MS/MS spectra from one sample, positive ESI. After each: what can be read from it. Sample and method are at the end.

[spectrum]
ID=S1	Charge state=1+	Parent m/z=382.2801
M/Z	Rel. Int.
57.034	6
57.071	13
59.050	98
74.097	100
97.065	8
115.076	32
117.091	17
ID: Composition C18H40NO7+; not identified further. Likely class: Organooxygen compounds. RT = 337 s

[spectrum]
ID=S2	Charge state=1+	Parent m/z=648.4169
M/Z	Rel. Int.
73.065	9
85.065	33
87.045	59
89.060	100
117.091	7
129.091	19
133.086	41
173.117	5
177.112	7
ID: C29H62NO14+; most likely C29H58O14 as [M+NH4]+. No structure assigned. Likely class: Organooxygen compounds. RT = 316 s.
Possible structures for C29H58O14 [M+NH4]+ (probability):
  0.50 C=CCOCCOCCOCCOCCOCCOCCOCCOCCOCCOCCOCCOCCOCCO
  0.03 C=C(C)OCCOCCOCCOCCOCCOCCOCCOCCOCCOCCOCCOCCOCCO (in silico)
  0.47 other

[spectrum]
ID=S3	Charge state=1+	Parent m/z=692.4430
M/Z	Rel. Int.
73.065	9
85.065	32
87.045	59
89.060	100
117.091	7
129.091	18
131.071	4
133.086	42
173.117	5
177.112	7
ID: C31H66NO15+; most likely C31H62O15 as [M+NH4]+. No structure assigned. RT = 323 s.
Possible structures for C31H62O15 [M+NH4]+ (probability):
  0.26 C=CCOCCOCCOCCOCCOCCOCCOCCOCCOCCOCCOCCOCCOCCOCCO
  0.20 CC(C)(C)OC(=O)CCOCCOCCOCCOCCOCCOCCOCCOCCOCCOCCOCCOCCO
  0.05 COC(=O)CCOCCOCCOCCOCCOCCOCCOCCOCCOCCOCCOCCOCCOC(C)C
  0.49 other

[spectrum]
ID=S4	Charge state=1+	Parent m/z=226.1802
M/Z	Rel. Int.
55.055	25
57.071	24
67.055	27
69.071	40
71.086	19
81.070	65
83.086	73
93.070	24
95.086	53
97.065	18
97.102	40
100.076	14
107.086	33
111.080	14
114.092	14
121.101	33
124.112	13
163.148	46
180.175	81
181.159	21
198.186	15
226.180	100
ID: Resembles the [M+H-H2O]+ spectrum of FA 13:1;O2 (m/z 227.1642); the precursor differs by +HN -O. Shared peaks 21, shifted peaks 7. That gives C13H24NO2+. Suggests O replaced by NH (such as acid to amide). Treat the relationship as a lead only. RT = 333 s

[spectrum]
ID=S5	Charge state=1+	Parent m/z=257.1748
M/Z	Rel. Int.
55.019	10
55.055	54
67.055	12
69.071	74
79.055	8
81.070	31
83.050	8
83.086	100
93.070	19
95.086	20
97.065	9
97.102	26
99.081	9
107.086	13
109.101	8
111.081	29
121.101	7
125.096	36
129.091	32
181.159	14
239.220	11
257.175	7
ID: Fragments: 125.096 C8H13O+, 83.086 C6H11+, 69.071 C5H9+, 55.055 C4H7+. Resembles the [M+H-H2O]+ spectrum of 12-Hydroxy lauric acid (O=C(O)CCCCCCCCCCCO, m/z 199.1693); the precursor differs by +C2H2O2. 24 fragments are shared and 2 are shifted. That gives C14H25O4+. The scaffold is a hypothesis. RT = 328 s

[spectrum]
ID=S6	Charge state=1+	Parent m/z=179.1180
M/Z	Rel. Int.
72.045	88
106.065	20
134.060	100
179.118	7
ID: Assigned ions: 134.060 C8H8NO+, 106.065 C7H8N+, 72.045 C3H6NO+. Composition C10H15N2O+; not identified further. Likely class: Benzene and substituted derivatives. RT = 336 s

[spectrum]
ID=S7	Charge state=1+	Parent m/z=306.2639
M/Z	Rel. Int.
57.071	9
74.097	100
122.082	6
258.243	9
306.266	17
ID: Fragments: 258.243 C15H32NO2+, 74.097 C4H12N+, 57.071 C4H9+. Composition C16H36NO4+; not identified further. RT = 323 s

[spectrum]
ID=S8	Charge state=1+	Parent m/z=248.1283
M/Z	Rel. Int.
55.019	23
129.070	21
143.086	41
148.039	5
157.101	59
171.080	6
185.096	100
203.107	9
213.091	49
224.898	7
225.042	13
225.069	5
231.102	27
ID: Composition C14H18NO3+; not identified further. RT = 320 s

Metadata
Instrument: Q Exactive HF
Preparation in this study: Culture supernatant extracted by solid phase extraction (PPL); untargeted LC-MS/MS on Q Exactive HF.
Run details: run type: medium control; extract: solid phase extraction (PPL)
Project: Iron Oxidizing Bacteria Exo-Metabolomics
